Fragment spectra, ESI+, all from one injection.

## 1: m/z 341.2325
picco 105.0699 int. 10 "C8H9+"
picco 109.0648 int. 13 "C7H9O+"
picco 111.0437 int. 10 "C6H7O2+"
picco 119.0855 int. 9 "C9H11+"
picco 133.0644 int. 12 "C9H9O+"
picco 137.0596 int. 35
picco 147.0802 int. 12 "C10H11O+"
picco 151.0754 int. 21 "C9H11O2+"
picco 161.0596 int. 9 "C10H9O2+"
picco 165.0546 int. 100 "C9H9O3+"
picco 166.0583 int. 12
picco 245.1906 int. 9 "C17H25O+ (C2H8O4 lost)"
picco 263.2009 int. 51 "C17H27O2+ (C2H6O3 lost)"
picco 264.2046 int. 9
picco 273.1854 int. 11 "C18H25O2+ (CH8O3 lost)"
picco 277.2169 int. 78 "C18H29O2+ (CH2O2 + H2O lost)"
picco 278.2204 int. 15
picco 323.2224 int. 37 "C19H31O4+ (H2O lost)"
ID: Ion C19H33O5+, likely [M+H]+ of C19H32O5; structure open. Observed at 4.8 min.
Possible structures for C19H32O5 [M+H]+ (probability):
3-(2-hydroxy-5-oxo-2H-furan-3-yl)pentadecanoic acid, CCCCCCCCCCCCC(CC(=O)O)C1=CC(=O)OC1O, p=0.09
CCCCCCCCCCCC(CC1=CC(=O)OC1O)C(=O)OC, p=0.08
other, p=0.83

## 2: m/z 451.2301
picco 105.0692 int. 5 "C8H9+"
picco 107.0866 int. 5
picco 109.0662 int. 5
picco 123.0822 int. 6
picco 148.0844 int. 5
picco 167.0318 int. 64 "C6H8NaO4+"
picco 169.0854 int. 13 "C9H13O3+"
picco 221.1162 int. 5
picco 261.1843 int. 5 "C17H25O2+"
picco 289.1856 int. 6
picco 305.1755 int. 33 "C18H25O4+"
picco 306.1775 int. 9
picco 307.1880 int. 100 "C16H28NaO4+"
picco 308.1908 int. 23
picco 323.1879 int. 7
picco 413.3055 int. 5
picco 449.2141 int. 78
picco 451.2302 int. 81 "C22H36NaO8+ (precursor)"
ID: Ion formula C22H36NaO8+; adduct and structure open. Another ion of the same compound would help confirm this. Observed at 4.2 min.

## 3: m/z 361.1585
picco 107.0487 int. 10 "C7H7O+"
picco 125.0705 int. 6 "C6H9N2O+"
picco 148.0753 int. 14 "C9H10NO+"
picco 153.0367 int. 44 "C8H9OS+"
picco 159.0595 int. 11 "C6H11N2OS+"
picco 160.0764 int. 14 "C10H10NO+"
picco 176.0711 int. 10 "C10H10NO2+"
picco 187.0527 int. 7 "C7H11N2O2S+"
picco 188.0701 int. 13 "C11H10NO2+"
picco 189.0782 int. 7
picco 189.0993 int. 6
picco 217.0972 int. 100 "C12H13N2O2+"
picco 218.1040 int. 68 "C12H14N2O2+•"
picco 219.1096 int. 8
picco 245.0931 int. 43 "C13H13N2O3+"
picco 246.0987 int. 23
picco 293.0950 int. 9
picco 359.2386 int. 9
ID: Fusaperazine E, C19H24N2O3S, [M+H]+, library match (level 2). SMILES C(COc1ccc(C=C2C(=O)N(C)C(SC)C(=O)N2C)cc1)=C(C)C Regioisomers cannot be ruled out by MS2. Belongs to Organic acids and derivatives / Carboxylic acids and derivatives. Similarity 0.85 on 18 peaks. Observed at 4.7 min.

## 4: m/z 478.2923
picco 81.0706 int. 8 "C6H9+"
picco 95.0843 int. 8
picco 99.0434 int. 9 "C5H7O2+"
picco 107.0828 int. 7
picco 109.1013 int. 7 "C8H13+"
picco 123.0431 int. 6
picco 123.0805 int. 5 "C8H11O+"
picco 123.1158 int. 16
picco 133.1007 int. 8 "C10H13+"
picco 161.1337 int. 7
picco 177.0883 int. 8
picco 179.0676 int. 6
picco 193.0842 int. 7
picco 251.1264 int. 8
picco 306.2837 int. 7
picco 337.2747 int. 100 "C21H37O3+"
picco 338.2781 int. 31
picco 475.3244 int. 10
ID: Lipid: LPE 18:2 (C23H44NO7P, [M+H]+). The chain is known only by its carbons and double bonds. Observed at 4.8 min.

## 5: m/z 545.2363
picco 123.0407 int. 9
picco 123.0795 int. 7 "C8H11O+"
picco 167.0338 int. 23 "C8H7O4+"
picco 181.0863 int. 10 "C10H13O3+"
picco 193.0780 int. 5
picco 209.0800 int. 8
picco 259.1756 int. 5
picco 267.1188 int. 5
picco 287.1647 int. 5 "C18H23O3+"
picco 295.1144 int. 5 "C13H20NaO6+"
picco 357.2094 int. 6
picco 401.1946 int. 8 "C21H30NaO6+"
picco 419.2094 int. 5
picco 429.1902 int. 13 "C24H29O7+"
picco 430.1829 int. 5
picco 431.2058 int. 90 "C24H31O7+"
picco 432.2066 int. 17
picco 545.2360 int. 100 "C27H38NaO10+ (precursor)"
ID: Ion formula C27H38NaO10+; adduct and structure open. Another ion of the same compound would help confirm this. Observed at 4.7 min.

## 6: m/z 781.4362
picco 127.0384 int. 16 "C6H7O3+"
picco 129.0546 int. 33 "C6H9O3+"
picco 147.0643 int. 15 "C6H11O4+"
picco 157.1014 int. 12 "C12H13+"
picco 169.0485 int. 12
picco 187.0609 int. 19 "C8H11O5+"
picco 205.0712 int. 54 "C8H13O6+"
picco 253.1951 int. 100 "C19H25+"
picco 254.1970 int. 23
picco 300.2907 int. 19
picco 318.3013 int. 75
picco 319.3022 int. 15
picco 395.2945 int. 12 "C27H39O2+"
picco 621.3273 int. 22 "C33H49O11+"
picco 705.3886 int. 13
picco 763.4258 int. 52 "C41H63O13+ (H2O lost)"
picco 764.4272 int. 18
picco 781.4329 int. 23 "C41H65O14+ (precursor)"
ID: Ion C41H65O14+, likely [M+H]+ of C41H64O14; structure open. Likely class: Steroids and steroid derivatives. Observed at 4.5 min.

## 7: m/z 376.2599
picco 125.0703 int. 4 "C6H9N2O+"
picco 126.0549 int. 3 "C6H8NO2+"
picco 208.1437 int. 8 "C11H18N3O+"
picco 209.1283 int. 19 "C11H17N2O2+"
picco 210.1309 int. 3
picco 218.1287 int. 11 "C12H16N3O+"
picco 219.1132 int. 2 "C12H15N2O2+"
picco 219.1332 int. 1
picco 274.1910 int. 2 "C16H24N3O+"
picco 275.1765 int. 10
picco 276.1829 int. 1
picco 292.2027 int. 30 "C16H26N3O2+ (C5H8O lost)"
picco 293.1879 int. 19 "C19H23N3+•"
picco 294.1907 int. 3
picco 302.1866 int. 35 "C17H24N3O2+ (C4H10O lost)"
picco 303.1904 int. 6
picco 358.2487 int. 3 "C21H32N3O2+ (H2O lost)"
picco 376.2599 int. 100 "C21H34N3O3+ (precursor)"
ID: Ion formula C21H34N3O3+; adduct and structure open. Likely class: Benzene and substituted derivatives. Observed at 4.4 min.

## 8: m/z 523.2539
picco 95.0845 int. 11 "C7H11+"
picco 109.0656 int. 22 "C7H9O+"
picco 109.1018 int. 14 "C8H13+"
picco 121.0648 int. 29 "C8H9O+"
picco 133.0650 int. 13 "C9H9O+"
picco 147.1166 int. 16 "C11H15+"
picco 151.0754 int. 12 "C9H11O2+"
picco 153.0546 int. 41 "C8H9O3+"
picco 161.1319 int. 18 "C12H17+"
picco 171.1168 int. 12 "C13H15+"
picco 189.1278 int. 38 "C13H17O+"
picco 207.1374 int. 32 "C13H19O2+"
picco 217.1592 int. 15 "C15H21O+"
picco 235.1698 int. 100 "C15H23O2+"
picco 236.1731 int. 17
picco 263.1647 int. 27 "C16H23O3+"
picco 323.1869 int. 15
picco 379.2155 int. 17
ID: Ion formula C27H39O10+; adduct and structure open. Observed at 4.7 min.

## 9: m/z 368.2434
picco 140.0344 int. 14 "C6H6NO3+"
picco 154.0858 int. 12 "C8H12NO2+"
picco 156.0654 int. 9 "C7H10NO3+"
picco 182.0450 int. 17 "C8H8NO4+"
picco 182.0816 int. 31 "C9H12NO3+"
picco 211.0840 int. 18 "C10H13NO4+•"
picco 252.2320 int. 17 "C16H30NO+"
picco 278.2482 int. 14 "C18H32NO+ (C2H2O4 lost)"
picco 280.2274 int. 32 "C17H30NO2+ (C3H4O3 lost)"
picco 296.2591 int. 10 "C18H34NO2+ (C2O3 lost)"
picco 304.2271 int. 15 "C19H30NO2+ (CH2O2 + H2O lost)"
picco 308.2223 int. 41 "C18H30NO3+ (C2H4O2 lost)"
picco 322.2376 int. 33 "C19H32NO3+ (CH2O2 lost)"
picco 324.2529 int. 12 "C19H34NO3+ (CO2 lost)"
picco 340.2486 int. 15 "C19H34NO4+ (CO lost)"
picco 350.2330 int. 58 "C20H32NO4+ (H2O lost)"
picco 351.2359 int. 14
picco 368.2433 int. 100 "C20H34NO5+ (precursor)"
ID: Ion formula C20H34NO5+; adduct and structure open. Observed at 4.9 min.

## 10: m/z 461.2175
picco 83.0500 int. 4 "C5H7O+"
picco 123.0799 int. 13 "C8H11O+"
picco 125.0588 int. 6 "C7H9O2+"
picco 137.0950 int. 7
picco 139.0390 int. 23 "C7H7O3+"
picco 141.0910 int. 100 "C8H13O2+"
picco 142.0944 int. 7
picco 151.0765 int. 5
picco 167.0689 int. 5
picco 183.1015 int. 13 "C10H15O3+"
picco 191.0725 int. 5
picco 203.1069 int. 6 "C13H15O2+"
picco 219.1008 int. 8 "C13H15O3+"
picco 231.1012 int. 11 "C14H15O3+"
picco 247.0982 int. 7
picco 261.1137 int. 7
picco 459.3257 int. 5
picco 461.2180 int. 20 "C25H33O8+ (precursor)"
ID: Ion C25H33O8+, likely [M+H]+ of C25H32O8; structure open. Observed at 4.5 min.
Possible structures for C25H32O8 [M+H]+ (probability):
aurovertin b, CCC1OC2(C)C(O)C(C=CC=CC=Cc3oc(=O)cc(OC)c3C)OC1(C)C2OC(C)=O, p=0.43
CCC1OC2OC3C(O)C(C=CC=CC=Cc4oc(=O)cc(OC)c4C)OC3C2(C)C1(C)O, p=0.11
other, p=0.46

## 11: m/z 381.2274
picco 81.0709 int. 27 "C6H9+"
picco 95.0495 int. 35 "C6H7O+"
picco 95.0860 int. 42 "C7H11+"
picco 105.0695 int. 32 "C8H9+"
picco 107.0852 int. 40 "C8H11+"
picco 109.1008 int. 100 "C8H13+"
picco 123.0801 int. 31 "C8H11O+"
picco 123.1171 int. 25 "C9H15+"
picco 131.0841 int. 31
picco 133.1013 int. 74 "C10H13+"
picco 145.1006 int. 32 "C11H13+"
picco 151.1112 int. 40 "C10H15O+"
picco 165.1282 int. 34 "C11H17O+"
picco 169.0869 int. 45 "C9H13O3+"
picco 173.1336 int. 36
picco 191.1442 int. 35
picco 209.1540 int. 34 "C13H21O2+"
picco 265.1796 int. 34 "C16H25O3+"
ID: Ion formula C21H33O6+; adduct and structure open. Observed at 4.6 min.

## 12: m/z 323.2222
picco 91.0543 int. 17 "C7H7+"
picco 105.0699 int. 19 "C8H9+"
picco 109.0646 int. 32 "C7H9O+"
picco 111.0449 int. 20 "C6H7O2+"
picco 119.0863 int. 15 "C9H11+"
picco 121.0642 int. 13 "C8H9O+"
picco 123.0440 int. 16
picco 123.0798 int. 11 "C8H11O+"
picco 133.0643 int. 21 "C9H9O+"
picco 137.0598 int. 37
picco 147.0810 int. 14 "C10H11O+"
picco 151.0752 int. 32 "C9H11O2+"
picco 161.0962 int. 12 "C11H13O+"
picco 165.0544 int. 100 "C9H9O3+"
picco 263.2005 int. 53 "C17H27O2+ (C2H4O2 lost)"
picco 277.2166 int. 79 "C18H29O2+ (CH2O2 lost)"
picco 278.2213 int. 13
picco 323.2236 int. 17 "C19H31O4+ (precursor)"
ID: Ion formula C19H31O4+; adduct and structure open. Observed at 4.8 min.

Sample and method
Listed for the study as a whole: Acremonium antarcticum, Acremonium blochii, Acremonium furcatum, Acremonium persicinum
Instrument: impact HD
Preparation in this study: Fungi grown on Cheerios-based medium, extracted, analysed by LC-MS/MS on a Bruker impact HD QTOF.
Sample metadata: method: LC-MS/MS, Bruker impact HD; medium: Cheerios-based medium
Project: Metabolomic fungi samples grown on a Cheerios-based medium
